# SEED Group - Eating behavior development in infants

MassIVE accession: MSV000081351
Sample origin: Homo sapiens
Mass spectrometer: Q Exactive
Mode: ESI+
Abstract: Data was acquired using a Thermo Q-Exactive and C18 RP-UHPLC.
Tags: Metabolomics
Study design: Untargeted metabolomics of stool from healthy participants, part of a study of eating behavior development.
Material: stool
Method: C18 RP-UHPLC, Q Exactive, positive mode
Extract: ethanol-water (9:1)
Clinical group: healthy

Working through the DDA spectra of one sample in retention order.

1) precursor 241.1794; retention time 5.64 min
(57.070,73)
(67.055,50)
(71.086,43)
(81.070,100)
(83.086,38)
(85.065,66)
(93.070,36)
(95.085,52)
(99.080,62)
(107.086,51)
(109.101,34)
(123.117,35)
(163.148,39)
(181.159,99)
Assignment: Likely formula C14H24O3 ([M+H]+, ion C14H25O3+). Estimated probability 0.93.
Peaks:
57.070 C4H9+
67.055 C5H7+
71.086 C5H11+
81.070 C6H9+
83.086 C6H11+
85.065 C5H9O+
93.070 C7H9+
95.085 C7H11+
99.080 C6H11O+
107.086 C8H11+
109.101 C8H13+
123.117 C9H15+
163.148 C12H19+
181.159 C12H21O+

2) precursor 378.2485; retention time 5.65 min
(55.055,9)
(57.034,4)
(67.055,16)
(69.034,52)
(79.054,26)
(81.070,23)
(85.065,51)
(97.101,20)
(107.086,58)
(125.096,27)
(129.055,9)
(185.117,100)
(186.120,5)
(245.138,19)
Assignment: Likely formula C18H32O7 ([M+NH4]+, ion C18H36NO7+). Estimated probability 0.99.
Peaks:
55.055 C4H7+
57.034 C3H5O+
67.055 C5H7+
69.034 C4H5O+
79.054 C6H7+
81.070 C6H9+
85.065 C5H9O+
97.101 C7H13+
107.086 C8H11+
125.096 C8H13O+
129.055 C6H9O3+
185.117 C10H17O3+
245.138 C12H21O5+

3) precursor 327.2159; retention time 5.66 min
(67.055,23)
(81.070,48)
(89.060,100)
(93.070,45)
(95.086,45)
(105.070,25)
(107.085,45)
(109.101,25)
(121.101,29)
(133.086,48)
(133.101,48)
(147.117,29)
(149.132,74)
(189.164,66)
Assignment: Likely formula C18H30O5 ([M+H]+, ion C18H31O5+). Estimated probability 0.97.
Peaks:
67.055 C5H7+
81.070 C6H9+
93.070 C7H9+
95.086 C7H11+
105.070 C8H9+
107.085 C8H11+
109.101 C8H13+
121.101 C9H13+
147.117 C11H15+
149.132 C11H17+
189.164 C14H21+

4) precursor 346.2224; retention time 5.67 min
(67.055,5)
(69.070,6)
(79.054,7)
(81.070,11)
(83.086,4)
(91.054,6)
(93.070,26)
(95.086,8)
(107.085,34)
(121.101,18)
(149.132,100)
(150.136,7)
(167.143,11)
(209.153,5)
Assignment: Likely formula C17H28O6 ([M+NH4]+, ion C17H32NO6+). Estimated probability 0.98.
Peaks:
67.055 C5H7+
69.070 C5H9+
79.054 C6H7+
81.070 C6H9+
83.086 C6H11+
91.054 C7H7+
93.070 C7H9+
95.086 C7H11+
107.085 C8H11+
121.101 C9H13+
149.132 C11H17+
167.143 C11H19O+
209.153 C13H21O2+

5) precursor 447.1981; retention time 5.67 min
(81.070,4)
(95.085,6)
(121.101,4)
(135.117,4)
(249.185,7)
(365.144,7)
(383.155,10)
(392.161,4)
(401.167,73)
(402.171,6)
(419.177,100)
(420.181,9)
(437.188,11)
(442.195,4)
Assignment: Not annotated.

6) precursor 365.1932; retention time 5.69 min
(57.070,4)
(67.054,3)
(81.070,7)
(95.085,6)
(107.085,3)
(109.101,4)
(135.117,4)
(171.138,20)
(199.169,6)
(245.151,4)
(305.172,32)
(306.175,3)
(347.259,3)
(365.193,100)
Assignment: Likely formula C18H30O6 ([M+Na]+, ion C18H30NaO6+). Estimated probability 0.99.
Possible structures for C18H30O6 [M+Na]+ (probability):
0.07 (5,9-diacetyloxycyclododecyl) acetate, CC(=O)OC1CCCC(OC(C)=O)CCCC(OC(C)=O)CCC1
0.04 CCCCCCC1OC2(CCCCO2)C(OC(C)=O)C1OC(C)=O
0.89 not listed
Peaks:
57.070 C4H9+
67.054 C5H7+
81.070 C6H9+
95.085 C7H11+
107.085 C8H11+
109.101 C8H13+
135.117 C10H15+
171.138 C10H19O2+
199.169 C12H23O2+
245.151 C14H22NaO2+
305.172 C16H26NaO4+
365.193 C18H30NaO6+ precursor

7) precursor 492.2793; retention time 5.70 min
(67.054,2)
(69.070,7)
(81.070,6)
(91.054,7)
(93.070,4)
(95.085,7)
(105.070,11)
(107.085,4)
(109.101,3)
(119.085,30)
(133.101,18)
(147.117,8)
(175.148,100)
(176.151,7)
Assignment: Likely formula C23H38O10 ([M+NH4]+, ion C23H42NO10+). Likely class: Carboxylic acids and derivatives. Estimated probability 0.95.
Peaks:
69.070 C5H9+
81.070 C6H9+
91.054 C7H7+
93.070 C7H9+
95.085 C7H11+
105.070 C8H9+
107.085 C8H11+
119.085 C9H11+
147.117 C11H15+
175.148 C13H19+

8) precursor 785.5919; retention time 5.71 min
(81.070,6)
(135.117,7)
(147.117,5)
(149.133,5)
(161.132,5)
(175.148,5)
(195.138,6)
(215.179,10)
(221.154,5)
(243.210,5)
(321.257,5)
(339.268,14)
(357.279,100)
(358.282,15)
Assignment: Ion formula C48H81O8+; adduct and structure open. Estimated probability 1.00.
Possible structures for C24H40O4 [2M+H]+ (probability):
0.30 Deoxycholic acid, CC(CCC(=O)O)C1CCC2C3CCC4CC(O)CCC4(C)C3CC(O)C12C
0.13 ChenoDeoxyCholic acid, CC(CCC(=O)O)C1CCC2C3C(O)CC4CC(O)CCC4(C)C3CCC12C
0.05 Hyodeoxycholic acid, CC(CCC(=O)O)C1CCC2C3CC(O)C4CC(O)CCC4(C)C3CCC12C
0.04 CC(CCC(=O)O)C1CCC2C3CCC4CC(O)CCC4(C)C3C(O)CC12C
0.03 1beta,3alpha-Dihydroxy-5beta-cholan-24-oic Acid, CC(CCC(=O)O)C1CCC2C3CCC4CC(O)CC(O)C4(C)C3CCC12C
0.45 not listed
Peaks:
81.070 C6H9+
135.117 C10H15+
147.117 C11H15+
149.133 C11H17+
161.132 C12H17+
175.148 C13H19+
195.138 C12H19O2+
215.179 C16H23+
221.154 C14H21O2+
243.210 C18H27+
321.257 C24H33+
339.268 C24H35O+
357.279 C24H37O2+

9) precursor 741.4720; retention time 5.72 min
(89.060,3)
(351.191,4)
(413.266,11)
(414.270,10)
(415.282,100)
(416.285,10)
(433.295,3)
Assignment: Not annotated.

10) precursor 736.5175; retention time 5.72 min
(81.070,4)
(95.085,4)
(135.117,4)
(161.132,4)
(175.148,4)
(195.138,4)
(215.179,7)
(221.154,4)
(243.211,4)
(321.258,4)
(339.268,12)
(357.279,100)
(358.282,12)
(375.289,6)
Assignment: Unassigned.

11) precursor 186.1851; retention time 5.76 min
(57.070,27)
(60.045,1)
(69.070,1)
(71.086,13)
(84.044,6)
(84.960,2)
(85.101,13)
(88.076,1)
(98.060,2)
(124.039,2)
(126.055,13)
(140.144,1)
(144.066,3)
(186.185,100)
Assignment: Ion formula C11H24NO+; adduct and structure open. Estimated probability 1.00.
Peaks:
57.070 C4H9+
69.070 C5H9+
71.086 C5H11+
85.101 C6H13+
186.185 C11H24NO+ precursor

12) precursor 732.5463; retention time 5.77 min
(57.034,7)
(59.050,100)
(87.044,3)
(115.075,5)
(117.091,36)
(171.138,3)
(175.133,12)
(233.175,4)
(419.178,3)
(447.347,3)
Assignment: PPG (12), CC(O)COC(C)COC(C)COC(C)COC(C)COC(C)COC(C)COC(C)COC(C)COC(C)COC(C)COC(C)CO; C36H74O13, [M+NH4]+. No standard was run. Estimated probability 0.95.
Possible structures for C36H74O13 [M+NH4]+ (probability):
0.95 PPG (12), CC(O)COC(C)COC(C)COC(C)COC(C)COC(C)COC(C)COC(C)COC(C)COC(C)COC(C)COC(C)CO
0.05 not listed
Peaks:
57.034 C3H5O+
59.050 C3H7O+
115.075 C6H11O2+
117.091 C6H13O2+
175.133 C9H19O3+

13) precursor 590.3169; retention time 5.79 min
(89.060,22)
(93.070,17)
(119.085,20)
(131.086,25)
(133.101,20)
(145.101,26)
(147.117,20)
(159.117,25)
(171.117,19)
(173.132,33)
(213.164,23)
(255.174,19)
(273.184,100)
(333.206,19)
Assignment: Likely formula C28H44O12 ([M+NH4]+, ion C28H48NO12+). Estimated probability 0.97.
Peaks:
89.060 C4H9O2+
93.070 C7H9+
119.085 C9H11+
131.086 C10H11+
145.101 C11H13+
147.117 C11H15+
159.117 C12H15+
171.117 C13H15+
173.132 C13H17+
213.164 C16H21+
255.174 C18H23O+
273.184 C18H25O2+
333.206 C20H29O4+

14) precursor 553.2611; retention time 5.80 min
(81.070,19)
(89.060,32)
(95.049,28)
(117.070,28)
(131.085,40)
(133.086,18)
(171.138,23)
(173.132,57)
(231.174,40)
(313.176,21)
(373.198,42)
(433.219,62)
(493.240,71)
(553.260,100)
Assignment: Likely formula C26H42O11 ([M+Na]+, ion C26H42NaO11+). Estimated probability 0.91.
Peaks:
81.070 C6H9+
89.060 C4H9O2+
95.049 C6H7O+
117.070 C9H9+
131.085 C10H11+
171.138 C10H19O2+
173.132 C13H17+
231.174 C16H23O+
313.176 C18H26NaO3+
373.198 C20H30NaO5+
433.219 C22H34NaO7+
493.240 C24H38NaO9+
553.260 C26H42NaO11+ precursor

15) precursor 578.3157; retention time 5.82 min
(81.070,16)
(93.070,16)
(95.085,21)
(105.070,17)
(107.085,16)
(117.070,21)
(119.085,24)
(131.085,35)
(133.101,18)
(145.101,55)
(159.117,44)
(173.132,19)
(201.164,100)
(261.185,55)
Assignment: Likely formula C27H44O12 ([M+NH4]+, ion C27H48NO12+). Estimated probability 0.90.
Peaks:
81.070 C6H9+
93.070 C7H9+
95.085 C7H11+
105.070 C8H9+
107.085 C8H11+
117.070 C9H9+
119.085 C9H11+
131.085 C10H11+
145.101 C11H13+
159.117 C12H15+
173.132 C13H17+
201.164 C15H21+
261.185 C17H25O2+

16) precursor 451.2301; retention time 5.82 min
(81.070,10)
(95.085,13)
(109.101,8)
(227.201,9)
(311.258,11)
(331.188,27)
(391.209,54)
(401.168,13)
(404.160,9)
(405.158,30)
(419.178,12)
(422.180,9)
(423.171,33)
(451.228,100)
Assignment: Likely formula C22H36O8 ([M+Na]+, ion C22H36NaO8+). Estimated probability 0.97.
Possible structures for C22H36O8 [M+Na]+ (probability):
0.11 CCCCCCC(OC(C)=O)C1CCC2C(OC(C)=O)CCC(OC(C)=O)C2(O)O1
0.89 not listed
Peaks:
81.070 C6H9+
95.085 C7H11+
109.101 C8H13+
227.201 C14H27O2+
311.258 C19H35O3+
331.188 C18H28NaO4+
391.209 C20H32NaO6+
451.228 C22H36NaO8+ precursor

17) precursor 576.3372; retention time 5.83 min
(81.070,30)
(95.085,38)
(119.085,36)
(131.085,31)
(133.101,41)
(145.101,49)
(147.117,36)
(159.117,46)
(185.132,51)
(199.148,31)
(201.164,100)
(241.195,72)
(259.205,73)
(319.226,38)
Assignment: Level 3: related to the [M+NH4]+ ion of a known compound, C=C1C(OC2OC(CO)C(O)C(O)C2O)CC2C(C)(C)C(O)CCC2(C)C1CCC(C)=CCOC(=O)CC(=O)O, with -C (-12.0000 Da). That gives C28H46O11 ([M+NH4]+). The link is tentative.
Peaks:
81.070 C6H9+
95.085 C7H11+
119.085 C9H11+
131.085 C10H11+
145.101 C11H13+
147.117 C11H15+
159.117 C12H15+
185.132 C14H17+
199.148 C15H19+
201.164 C15H21+
241.195 C18H25+

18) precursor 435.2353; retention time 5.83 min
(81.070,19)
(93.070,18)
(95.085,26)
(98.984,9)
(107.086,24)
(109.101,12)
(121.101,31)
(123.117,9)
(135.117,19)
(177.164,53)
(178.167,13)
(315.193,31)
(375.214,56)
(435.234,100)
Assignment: Likely formula C22H36O7 ([M+Na]+, ion C22H36NaO7+). Estimated probability 0.98.
Peaks:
81.070 C6H9+
93.070 C7H9+
95.085 C7H11+
107.086 C8H11+
109.101 C8H13+
121.101 C9H13+
123.117 C9H15+
135.117 C10H15+
177.164 C13H21+
315.193 C18H28NaO3+
375.214 C20H32NaO5+
435.234 C22H36NaO7+ precursor

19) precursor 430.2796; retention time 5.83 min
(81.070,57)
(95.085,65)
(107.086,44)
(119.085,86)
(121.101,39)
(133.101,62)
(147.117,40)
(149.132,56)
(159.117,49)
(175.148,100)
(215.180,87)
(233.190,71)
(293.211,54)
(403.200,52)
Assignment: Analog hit: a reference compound | CC(CCOC(=O)CCC(=O)O)CCC1(C)C(C)CCC2(C)C1CC(O)C(O)C2(C)O | [M+NH4]+ | delta -30.0470 | -C2H6. That gives C22H36O7 ([M+NH4]+). The formula is firmer than the structure.
Peaks:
81.070 C6H9+
95.085 C7H11+
107.086 C8H11+
119.085 C9H11+
121.101 C9H13+
147.117 C11H15+
149.132 C11H17+
159.117 C12H15+
175.148 C13H19+
215.180 C16H23+

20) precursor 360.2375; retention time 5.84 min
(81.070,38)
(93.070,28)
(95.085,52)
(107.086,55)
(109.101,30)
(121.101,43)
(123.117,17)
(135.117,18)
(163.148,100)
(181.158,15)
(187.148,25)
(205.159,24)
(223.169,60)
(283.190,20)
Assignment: Ion formula C18H34NO6+; adduct and structure open. Estimated probability 0.99.
Peaks:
81.070 C6H9+
93.070 C7H9+
95.085 C7H11+
107.086 C8H11+
109.101 C8H13+
121.101 C9H13+
123.117 C9H15+
135.117 C10H15+
163.148 C12H19+
181.158 C12H21O+
187.148 C14H19+
223.169 C14H23O2+
283.190 C16H27O4+

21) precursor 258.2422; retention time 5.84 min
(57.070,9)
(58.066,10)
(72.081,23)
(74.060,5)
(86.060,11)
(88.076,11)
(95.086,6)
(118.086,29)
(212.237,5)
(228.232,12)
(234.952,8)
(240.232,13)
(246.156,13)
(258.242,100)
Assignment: Ion formula C15H32NO2+; adduct and structure open. Estimated probability 0.97.
Peaks:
57.070 C4H9+
58.066 C3H8N+
72.081 C4H10N+
74.060 C3H8NO+
86.060 C4H8NO+
88.076 C4H10NO+
95.086 C7H11+
118.086 C5H12NO2+
212.237 C14H30N+
228.232 C14H30NO+
240.232 C15H30NO+
258.242 C15H32NO2+ precursor

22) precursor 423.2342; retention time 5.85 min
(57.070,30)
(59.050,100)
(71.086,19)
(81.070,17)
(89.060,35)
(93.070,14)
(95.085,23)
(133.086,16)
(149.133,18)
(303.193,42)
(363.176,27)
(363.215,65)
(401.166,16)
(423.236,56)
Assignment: Likely formula C21H36O7 ([M+Na]+, ion C21H36NaO7+). Estimated probability 0.91.
Peaks:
57.070 C4H9+
59.050 C3H7O+
71.086 C5H11+
81.070 C6H9+
89.060 C4H9O2+
93.070 C7H9+
95.085 C7H11+
149.133 C11H17+
303.193 C17H28NaO3+
363.176 C18H28NaO6+
363.215 C19H32NaO5+
423.236 C21H36NaO7+ precursor

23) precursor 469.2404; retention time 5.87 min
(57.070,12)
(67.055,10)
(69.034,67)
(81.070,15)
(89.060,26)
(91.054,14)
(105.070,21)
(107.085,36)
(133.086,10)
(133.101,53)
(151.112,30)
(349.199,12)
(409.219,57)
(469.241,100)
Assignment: Likely formula C22H38O9 ([M+Na]+, ion C22H38NaO9+). Estimated probability 0.96.
Peaks:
57.070 C4H9+
67.055 C5H7+
69.034 C4H5O+
81.070 C6H9+
89.060 C4H9O2+
91.054 C7H7+
105.070 C8H9+
107.085 C8H11+
151.112 C10H15O+
349.199 C18H30NaO5+
409.219 C20H34NaO7+
469.241 C22H38NaO9+ precursor

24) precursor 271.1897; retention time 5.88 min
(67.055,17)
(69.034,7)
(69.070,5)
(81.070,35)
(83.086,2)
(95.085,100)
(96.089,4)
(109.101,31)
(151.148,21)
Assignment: Likely formula C15H26O4 ([M+H]+, ion C15H27O4+). Estimated probability 0.90.
Peaks:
67.055 C5H7+
69.034 C4H5O+
69.070 C5H9+
81.070 C6H9+
95.085 C7H11+
109.101 C8H13+
151.148 C11H19+

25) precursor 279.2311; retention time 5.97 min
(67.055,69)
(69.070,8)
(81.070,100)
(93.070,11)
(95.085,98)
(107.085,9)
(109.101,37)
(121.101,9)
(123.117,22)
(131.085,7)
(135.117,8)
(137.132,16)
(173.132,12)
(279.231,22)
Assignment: Ion formula C18H31O2+; adduct and structure open. Likely class: Fatty Acyls. Estimated probability 1.00.
Peaks:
67.055 C5H7+
69.070 C5H9+
81.070 C6H9+
93.070 C7H9+
95.085 C7H11+
107.085 C8H11+
109.101 C8H13+
121.101 C9H13+
123.117 C9H15+
131.085 C10H11+
135.117 C10H15+
137.132 C10H17+
279.231 C18H31O2+ precursor

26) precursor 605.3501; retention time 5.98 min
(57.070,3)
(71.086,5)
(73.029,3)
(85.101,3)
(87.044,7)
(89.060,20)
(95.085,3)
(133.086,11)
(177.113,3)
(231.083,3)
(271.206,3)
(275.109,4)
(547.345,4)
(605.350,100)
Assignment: Likely formula C28H54O12 ([M+Na]+, ion C28H54NaO12+). Estimated probability 0.93.
Possible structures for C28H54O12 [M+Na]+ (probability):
0.43 CCCCCCCCCC(=O)OCCOCCOCCOCCOCCOCCOCCOCCOCC(=O)O
0.57 not listed
Peaks:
57.070 C4H9+
71.086 C5H11+
73.029 C3H5O2+
85.101 C6H13+
87.044 C4H7O2+
89.060 C4H9O2+
95.085 C7H11+
177.113 C8H17O4+
231.083 C8H16NaO6+
271.206 C19H27O+
275.109 C10H20NaO7+
605.350 C28H54NaO12+ precursor

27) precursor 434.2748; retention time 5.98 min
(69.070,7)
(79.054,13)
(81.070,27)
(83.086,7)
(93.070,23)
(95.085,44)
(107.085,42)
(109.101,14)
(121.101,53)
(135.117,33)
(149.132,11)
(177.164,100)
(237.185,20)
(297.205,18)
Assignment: Likely formula C21H36O8 ([M+NH4]+, ion C21H40NO8+). Estimated probability 1.00.
Peaks:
69.070 C5H9+
79.054 C6H7+
81.070 C6H9+
83.086 C6H11+
93.070 C7H9+
95.085 C7H11+
107.085 C8H11+
109.101 C8H13+
121.101 C9H13+
135.117 C10H15+
149.132 C11H17+
177.164 C13H21+
237.185 C15H25O2+
297.205 C17H29O4+

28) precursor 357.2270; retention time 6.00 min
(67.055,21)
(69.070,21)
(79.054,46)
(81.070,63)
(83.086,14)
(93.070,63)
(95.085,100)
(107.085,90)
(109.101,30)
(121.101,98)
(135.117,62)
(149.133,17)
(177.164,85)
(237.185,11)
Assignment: Likely formula C19H32O6 ([M+H]+, ion C19H33O6+). Estimated probability 0.98.
Peaks:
67.055 C5H7+
69.070 C5H9+
79.054 C6H7+
81.070 C6H9+
83.086 C6H11+
93.070 C7H9+
95.085 C7H11+
107.085 C8H11+
109.101 C8H13+
121.101 C9H13+
135.117 C10H15+
149.133 C11H17+
177.164 C13H21+
237.185 C15H25O2+

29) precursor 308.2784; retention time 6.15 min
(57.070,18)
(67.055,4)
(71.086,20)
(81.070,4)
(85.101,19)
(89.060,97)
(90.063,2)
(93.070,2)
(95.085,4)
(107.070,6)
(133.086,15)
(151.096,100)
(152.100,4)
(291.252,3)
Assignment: Likely formula C16H34O4 ([M+NH4]+, ion C16H38NO4+). Likely class: Organooxygen compounds. Estimated probability 0.96.
Possible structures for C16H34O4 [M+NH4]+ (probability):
0.49 2-[2-(2-decoxyethoxy)ethoxy]ethanol, CCCCCCCCCCOCCOCCOCCO
0.14 2-[2-[2-(8-methylnonoxy)ethoxy]ethoxy]ethanol, CC(C)CCCCCCCOCCOCCOCCO
0.06 2-[2-[2-(3-methylnonoxy)ethoxy]ethoxy]ethanol, CCCCCCC(C)CCOCCOCCOCCO
0.04 2-[2-[2-(7-methylnonoxy)ethoxy]ethoxy]ethanol, CCC(C)CCCCCCOCCOCCOCCO
0.27 not listed
Peaks:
57.070 C4H9+
67.055 C5H7+
71.086 C5H11+
85.101 C6H13+
107.070 C4H11O3+
151.096 C6H15O4+

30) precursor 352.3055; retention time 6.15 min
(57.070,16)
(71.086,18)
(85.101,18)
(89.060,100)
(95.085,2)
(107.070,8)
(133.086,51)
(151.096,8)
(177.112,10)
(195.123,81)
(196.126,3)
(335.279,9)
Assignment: Likely formula C18H38O5 ([M+NH4]+, ion C18H42NO5+). Likely class: Organooxygen compounds. Estimated probability 0.96.
Possible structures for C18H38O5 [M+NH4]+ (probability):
0.37 2-[2-[2-(2-decoxyethoxy)ethoxy]ethoxy]ethanol, CCCCCCCCCCOCCOCCOCCOCCO
0.05 2-[2-[2-[2-(8-methylnonoxy)ethoxy]ethoxy]ethoxy]ethanol, CC(C)CCCCCCCOCCOCCOCCOCCO
0.58 not listed
Peaks:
57.070 C4H9+
71.086 C5H11+
85.101 C6H13+
107.070 C4H11O3+
151.096 C6H15O4+
195.123 C8H19O5+
335.279 C18H39O5+
